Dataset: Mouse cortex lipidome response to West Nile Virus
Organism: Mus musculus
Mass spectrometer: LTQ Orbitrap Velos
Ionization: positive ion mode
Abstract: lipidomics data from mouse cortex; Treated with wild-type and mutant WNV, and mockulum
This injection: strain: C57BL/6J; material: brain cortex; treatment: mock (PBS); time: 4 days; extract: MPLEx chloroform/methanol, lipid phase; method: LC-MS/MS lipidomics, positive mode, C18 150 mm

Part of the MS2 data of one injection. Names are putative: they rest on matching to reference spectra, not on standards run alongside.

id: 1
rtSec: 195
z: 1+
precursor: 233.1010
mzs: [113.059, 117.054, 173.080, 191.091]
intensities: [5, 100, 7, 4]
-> The ion is C10H17O6+. Estimated probability 1.00.
Assigned peaks: 113.059 C6H9O2+; 117.054 C5H9O3+; 173.080 C8H13O4+ loss of C2H4O2; 191.091 C8H15O5+ loss of C2H2O

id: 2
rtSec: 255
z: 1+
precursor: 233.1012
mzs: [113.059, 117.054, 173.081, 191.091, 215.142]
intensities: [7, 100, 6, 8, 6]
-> The ion is C10H17O6+. Estimated probability 1.00.
Assigned peaks: 113.059 C6H9O2+; 117.054 C5H9O3+; 173.081 C8H13O4+ loss of C2H4O2; 191.091 C8H15O5+ loss of C2H2O

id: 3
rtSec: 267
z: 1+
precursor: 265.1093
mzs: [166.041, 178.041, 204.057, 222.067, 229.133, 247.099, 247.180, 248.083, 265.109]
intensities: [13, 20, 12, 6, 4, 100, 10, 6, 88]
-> Tentative composition C14H18ClN2O+. Estimated probability 0.82.
Assigned peaks: 166.041 C9H9ClN+ loss of C5H9NO; 178.041 C10H9ClN+ loss of C4H9NO; 204.057 C12H11ClN+ loss of C2H7NO; 222.067 C12H13ClNO+ loss of C2H5N; 229.133 C14H17N2O+ loss of HCl; 247.099 C14H16ClN2+ loss of H2O; 248.083 C14H15ClNO+ loss of NH3; 265.109 C14H18ClN2O+ precursor

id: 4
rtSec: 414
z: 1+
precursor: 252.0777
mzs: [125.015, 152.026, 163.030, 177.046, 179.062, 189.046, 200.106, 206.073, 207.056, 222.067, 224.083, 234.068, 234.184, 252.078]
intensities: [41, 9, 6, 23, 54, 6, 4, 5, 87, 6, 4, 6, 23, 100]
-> Likely formula C13H14ClNO2 ([M+H]+, ion C13H15ClNO2+). Estimated probability 0.81.
Chance of each structure for C13H14ClNO2 [M+H]+: N-[(1S)-1-(2-chlorophenyl)-2-oxocyclohexyl]formamide, O=CNC1(c2ccccc2Cl)CCCCC1=O (in silico), p=0.20; not listed, p=0.80
Assigned peaks: 125.015 C7H6Cl+; 152.026 C8H7ClN+; 163.030 C10H8Cl+ loss of C3H7NO2; 177.046 C11H10Cl+ loss of C2H5NO2; 179.062 C11H12Cl+ loss of C2H3NO2; 189.046 C12H10Cl+ loss of CH5NO2; 200.106 C13H14NO+ loss of HClO; 206.073 C12H13ClN+ loss of CH2O2; 207.056 C12H12ClO+ loss of CH3NO; 222.067 C12H13ClNO+ loss of CH2O; 224.083 C12H15ClNO+ loss of CO; 234.068 C13H13ClNO+ loss of H2O; 252.078 C13H15ClNO2+ precursor

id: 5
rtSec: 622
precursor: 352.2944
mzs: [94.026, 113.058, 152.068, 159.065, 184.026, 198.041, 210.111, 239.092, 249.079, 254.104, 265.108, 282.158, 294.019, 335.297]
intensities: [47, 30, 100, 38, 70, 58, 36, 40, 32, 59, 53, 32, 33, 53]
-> Unassigned.

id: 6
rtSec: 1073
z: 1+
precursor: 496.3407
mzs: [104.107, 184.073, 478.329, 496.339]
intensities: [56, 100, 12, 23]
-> The ion is C24H51NO7P+. Estimated probability 0.99.
Assigned peaks: 104.107 C5H14NO+; 184.073 C5H15NO4P+; 478.329 C24H49NO6P+ loss of H2O; 496.339 C24H51NO7P+ precursor

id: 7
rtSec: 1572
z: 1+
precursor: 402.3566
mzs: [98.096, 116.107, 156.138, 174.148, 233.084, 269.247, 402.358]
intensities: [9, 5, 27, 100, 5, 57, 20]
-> Likely formula C23H47NO4 ([M+H]+, ion C23H48NO4+). Estimated probability 0.98.
Assigned peaks: 98.096 C6H12N+; 116.107 C6H14NO+; 156.138 C9H18NO+; 174.148 C9H20NO2+; 269.247 C17H33O2+; 402.358 C23H48NO4+ precursor

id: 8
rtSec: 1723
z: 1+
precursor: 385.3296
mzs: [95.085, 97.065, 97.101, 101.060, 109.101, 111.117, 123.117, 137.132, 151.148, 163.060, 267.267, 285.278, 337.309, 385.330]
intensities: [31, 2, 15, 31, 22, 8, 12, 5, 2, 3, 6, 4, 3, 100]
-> The ion is C23H45O4+. Estimated probability 0.99.
Chance of each structure for C23H44O4 [M+H]+: [3-(hydroxymethyl)oxetan-3-yl]methyl octadecanoate, CCCCCCCCCCCCCCCCCC(=O)OCC1(CO)COC1, p=0.28; not listed, p=0.72
Assigned peaks: 95.085 C7H11+; 97.065 C6H9O+; 97.101 C7H13+; 101.060 C5H9O2+; 109.101 C8H13+; 111.117 C8H15+; 123.117 C9H15+; 137.132 C10H17+; 151.148 C11H19+; 267.267 C18H35O+; 285.278 C18H37O2+; 337.309 C22H41O2+ loss of CH4O2; 385.330 C23H45O4+ precursor

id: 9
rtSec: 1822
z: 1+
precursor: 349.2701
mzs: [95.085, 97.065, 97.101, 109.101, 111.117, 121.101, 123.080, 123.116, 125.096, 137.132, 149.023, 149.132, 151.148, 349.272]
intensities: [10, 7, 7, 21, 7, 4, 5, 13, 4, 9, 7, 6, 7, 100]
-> C22H37O3+ fits the precursor and fragments; [M+H]+ of C22H36O3. Structure not assigned.
Assigned peaks: 95.085 C7H11+; 97.065 C6H9O+; 97.101 C7H13+; 109.101 C8H13+; 111.117 C8H15+; 121.101 C9H13+; 123.080 C8H11O+; 123.116 C9H15+; 125.096 C8H13O+; 137.132 C10H17+; 149.132 C11H17+; 151.148 C11H19+; 349.272 C22H37O3+ precursor

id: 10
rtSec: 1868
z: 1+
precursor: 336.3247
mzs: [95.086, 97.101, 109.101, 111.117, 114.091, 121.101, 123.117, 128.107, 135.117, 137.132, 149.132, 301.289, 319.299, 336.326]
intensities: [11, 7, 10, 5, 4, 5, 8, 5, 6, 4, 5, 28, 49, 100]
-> The ion is C22H42NO+. Estimated probability 0.98.
Assigned peaks: 95.086 C7H11+; 97.101 C7H13+; 109.101 C8H13+; 111.117 C8H15+; 114.091 C6H12NO+; 121.101 C9H13+; 123.117 C9H15+; 128.107 C7H14NO+; 135.117 C10H15+; 137.132 C10H17+; 149.132 C11H17+; 301.289 C22H37+ loss of H2O + NH3; 319.299 C22H39O+ loss of NH3; 336.326 C22H42NO+ precursor

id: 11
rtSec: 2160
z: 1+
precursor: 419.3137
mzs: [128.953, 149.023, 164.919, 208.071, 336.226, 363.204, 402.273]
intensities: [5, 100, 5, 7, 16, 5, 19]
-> Likely formula C26H42O4 ([M+H]+, ion C26H43O4+). Estimated probability 0.96.
Chance of each structure for C26H42O4 [M+H]+: Diisononyl phthalate, CC(C)CCCCCCOC(=O)c1ccccc1C(=O)OCCCCCCC(C)C, p=0.30; Octyl decyl phthalate, CCCCCCCCCCOC(=O)c1ccccc1C(=O)OCCCCCCCC, p=0.07; 2-(16-methylheptadecoxycarbonyl)benzoic acid, CC(C)CCCCCCCCCCCCCCCOC(=O)c1ccccc1C(=O)O, p=0.06; 2-octadecoxycarbonylbenzoic acid, CCCCCCCCCCCCCCCCCCOC(=O)c1ccccc1C(=O)O, p=0.05; Di(2-nonyl) phthalate, CCCCCCCC(C)OC(=O)c1ccccc1C(=O)OC(C)CCCCCCC, p=0.04; not listed, p=0.48
Assigned peaks: 149.023 C8H5O3+

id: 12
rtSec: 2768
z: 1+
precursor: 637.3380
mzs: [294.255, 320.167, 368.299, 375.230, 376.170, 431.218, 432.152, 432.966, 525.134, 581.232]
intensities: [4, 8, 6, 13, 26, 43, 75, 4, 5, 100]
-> No annotation.

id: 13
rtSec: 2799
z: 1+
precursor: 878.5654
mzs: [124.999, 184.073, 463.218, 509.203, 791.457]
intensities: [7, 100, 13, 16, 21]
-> phosphatidylcholine; PC 44:12; C52H80NO8P; [M+H]+.
Assigned peaks: 124.999 C2H6O4P+; 184.073 C5H15NO4P+

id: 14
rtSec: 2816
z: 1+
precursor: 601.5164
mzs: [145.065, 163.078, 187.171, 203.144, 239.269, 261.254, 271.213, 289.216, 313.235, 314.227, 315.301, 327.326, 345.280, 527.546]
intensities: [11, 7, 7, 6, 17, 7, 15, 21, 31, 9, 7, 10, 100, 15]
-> The ion is C39H69O4+. Estimated probability 0.92.
Assigned peaks: 145.065 C10H9O+; 289.216 C19H29O2+; 313.235 C18H33O4+; 327.326 C21H43O2+; 345.280 C23H37O2+

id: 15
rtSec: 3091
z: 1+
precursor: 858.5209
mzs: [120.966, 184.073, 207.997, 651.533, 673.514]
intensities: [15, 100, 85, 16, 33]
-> The ion is C46H78NNaO10P+. Estimated probability 0.94.
Assigned peaks: 207.997 C3H8NNaO6P+

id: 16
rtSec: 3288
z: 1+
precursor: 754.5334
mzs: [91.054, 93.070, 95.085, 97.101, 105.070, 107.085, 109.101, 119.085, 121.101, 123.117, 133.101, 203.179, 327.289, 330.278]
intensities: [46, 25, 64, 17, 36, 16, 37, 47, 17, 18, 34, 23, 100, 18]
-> Likely formula C42H76NO8P ([M+H]+, ion C42H77NO8P+). Estimated probability 0.97.
Assigned peaks: 91.054 C7H7+; 93.070 C7H9+; 95.085 C7H11+; 97.101 C7H13+; 105.070 C8H9+; 107.085 C8H11+; 109.101 C8H13+; 119.085 C9H11+; 121.101 C9H13+; 123.117 C9H15+; 133.101 C10H13+; 203.179 C15H23+; 327.289 C20H39O3+; 330.278 C22H36NO+

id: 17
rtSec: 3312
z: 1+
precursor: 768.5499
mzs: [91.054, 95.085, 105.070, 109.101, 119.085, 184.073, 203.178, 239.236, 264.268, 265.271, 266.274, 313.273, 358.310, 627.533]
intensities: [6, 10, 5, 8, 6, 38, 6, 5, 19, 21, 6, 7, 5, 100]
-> The ion is C43H79NO8P+. Estimated probability 1.00.
Assigned peaks: 91.054 C7H7+; 95.085 C7H11+; 105.070 C8H9+; 109.101 C8H13+; 119.085 C9H11+; 184.073 C5H15NO4P+; 203.178 C15H23+; 239.236 C16H31O+; 264.268 C18H34N+; 313.273 C19H37O3+; 358.310 C24H40NO+; 627.533 C41H71O4+

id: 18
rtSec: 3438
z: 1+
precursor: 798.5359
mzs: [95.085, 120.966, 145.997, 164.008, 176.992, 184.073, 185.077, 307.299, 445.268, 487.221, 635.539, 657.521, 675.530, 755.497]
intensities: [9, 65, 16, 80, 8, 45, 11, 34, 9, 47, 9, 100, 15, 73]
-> The ion is C45H78NNaO7P+. Estimated probability 0.92.
Assigned peaks: 95.085 C7H11+; 145.997 C2H6NNaO3P+; 164.008 C2H8NNaO4P+; 176.992 C3H7NaO5P+; 307.299 C21H39O+; 445.268 C21H43NaO6P+; 487.221 C25H37NaO6P+; 755.497 C43H73NaO7P+ loss of C2H5N

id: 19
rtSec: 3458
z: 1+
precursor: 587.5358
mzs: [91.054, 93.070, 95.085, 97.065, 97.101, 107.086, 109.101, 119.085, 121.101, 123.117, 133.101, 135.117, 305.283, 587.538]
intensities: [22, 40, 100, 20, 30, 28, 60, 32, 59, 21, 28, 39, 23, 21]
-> Tentative composition C39H71O3+. Estimated probability 0.71.
Assigned peaks: 91.054 C7H7+; 93.070 C7H9+; 95.085 C7H11+; 97.065 C6H9O+; 97.101 C7H13+; 107.086 C8H11+; 109.101 C8H13+; 119.085 C9H11+; 121.101 C9H13+; 123.117 C9H15+; 133.101 C10H13+; 135.117 C10H15+; 305.283 C21H37O+; 587.538 C39H71O3+ precursor

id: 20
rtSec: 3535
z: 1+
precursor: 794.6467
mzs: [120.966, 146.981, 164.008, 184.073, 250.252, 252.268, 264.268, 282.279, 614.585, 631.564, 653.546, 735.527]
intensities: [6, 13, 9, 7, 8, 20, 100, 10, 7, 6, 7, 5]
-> HexCer 18:1;O2/23:2, C47H87NO8, [M+H]+; hexosylceramide by its class-specific fragments. Double-bond positions are not determined.
Assigned peaks: 250.252 C17H32N+; 252.268 C17H34N+; 264.268 C18H34N+; 282.279 C18H36NO+; 614.585 C41H76NO2+; 631.564 C41H75O4+

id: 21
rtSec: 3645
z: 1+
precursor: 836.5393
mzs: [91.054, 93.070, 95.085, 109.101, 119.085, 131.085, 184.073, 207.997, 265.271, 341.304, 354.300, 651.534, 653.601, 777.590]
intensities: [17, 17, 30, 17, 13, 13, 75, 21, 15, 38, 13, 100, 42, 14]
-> Likely formula C46H78NO10P ([M+H]+, ion C46H79NO10P+). Estimated probability 0.94.
Assigned peaks: 91.054 C7H7+; 93.070 C7H9+; 95.085 C7H11+; 109.101 C8H13+; 119.085 C9H11+; 131.085 C10H11+; 184.073 C5H15NO4P+; 341.304 C21H41O3+; 354.300 C21H40NO3+

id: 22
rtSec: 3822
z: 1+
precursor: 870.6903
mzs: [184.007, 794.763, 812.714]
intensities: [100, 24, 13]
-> Unknown.

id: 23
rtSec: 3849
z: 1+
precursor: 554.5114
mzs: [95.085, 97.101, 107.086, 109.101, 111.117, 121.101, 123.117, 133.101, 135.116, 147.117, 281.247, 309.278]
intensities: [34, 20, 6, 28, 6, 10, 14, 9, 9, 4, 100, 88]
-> Likely formula C34H64O4 ([M+NH4]+, ion C34H68NO4+). Estimated probability 0.97.
Assigned peaks: 95.085 C7H11+; 97.101 C7H13+; 107.086 C8H11+; 109.101 C8H13+; 111.117 C8H15+; 121.101 C9H13+; 123.117 C9H15+; 133.101 C10H13+; 135.116 C10H15+; 147.117 C11H15+; 281.247 C18H33O2+; 309.278 C20H37O2+

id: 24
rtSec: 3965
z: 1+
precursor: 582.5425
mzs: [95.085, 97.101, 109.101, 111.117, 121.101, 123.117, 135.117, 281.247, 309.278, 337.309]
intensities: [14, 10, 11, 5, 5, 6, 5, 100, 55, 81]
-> Likely formula C36H68O4 ([M+NH4]+, ion C36H72NO4+). Estimated probability 0.94.
Assigned peaks: 95.085 C7H11+; 97.101 C7H13+; 109.101 C8H13+; 111.117 C8H15+; 121.101 C9H13+; 123.117 C9H15+; 135.117 C10H15+; 281.247 C18H33O2+; 309.278 C20H37O2+; 337.309 C22H41O2+

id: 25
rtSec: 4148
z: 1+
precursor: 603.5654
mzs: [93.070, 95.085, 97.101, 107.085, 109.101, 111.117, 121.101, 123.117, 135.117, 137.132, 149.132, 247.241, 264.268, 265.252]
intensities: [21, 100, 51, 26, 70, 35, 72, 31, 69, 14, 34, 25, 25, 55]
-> Formula only (level 4): ion C40H75O3+; adduct uncertain.
Assigned peaks: 93.070 C7H9+; 95.085 C7H11+; 97.101 C7H13+; 107.085 C8H11+; 109.101 C8H13+; 111.117 C8H15+; 121.101 C9H13+; 123.117 C9H15+; 135.117 C10H15+; 137.132 C10H17+; 149.132 C11H17+; 247.241 C18H31+; 265.252 C18H33O+

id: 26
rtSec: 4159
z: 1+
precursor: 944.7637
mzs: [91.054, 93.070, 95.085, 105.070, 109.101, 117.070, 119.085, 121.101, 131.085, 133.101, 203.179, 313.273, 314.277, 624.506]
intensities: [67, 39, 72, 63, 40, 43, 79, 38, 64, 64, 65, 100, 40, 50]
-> TG 58:10, C61H98O6, [M+NH4]+ (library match).
Assigned peaks: 91.054 C7H7+; 93.070 C7H9+; 95.085 C7H11+; 105.070 C8H9+; 109.101 C8H13+; 117.070 C9H9+; 119.085 C9H11+; 121.101 C9H13+; 131.085 C10H11+; 133.101 C10H13+; 203.179 C15H23+; 313.273 C19H37O3+

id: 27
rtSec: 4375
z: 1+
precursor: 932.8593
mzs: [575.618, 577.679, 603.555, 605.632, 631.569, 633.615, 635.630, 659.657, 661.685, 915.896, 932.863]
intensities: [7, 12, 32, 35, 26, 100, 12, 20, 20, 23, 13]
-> Tentative composition C59H114NO6+.
Assigned peaks: 603.555 C36H75O6+; 633.615 C42H81O3+; 635.630 C42H83O3+; 661.685 C45H89O2+; 932.863 C59H114NO6+ precursor

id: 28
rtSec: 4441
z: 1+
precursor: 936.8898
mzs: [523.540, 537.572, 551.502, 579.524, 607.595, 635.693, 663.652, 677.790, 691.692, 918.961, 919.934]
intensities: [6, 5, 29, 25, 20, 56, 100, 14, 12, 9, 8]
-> The ion is C59H118NO6+. Likely class: Glycerolipids. Estimated probability 1.00.
Assigned peaks: 551.502 C35H67O4+; 691.692 C46H91O3+
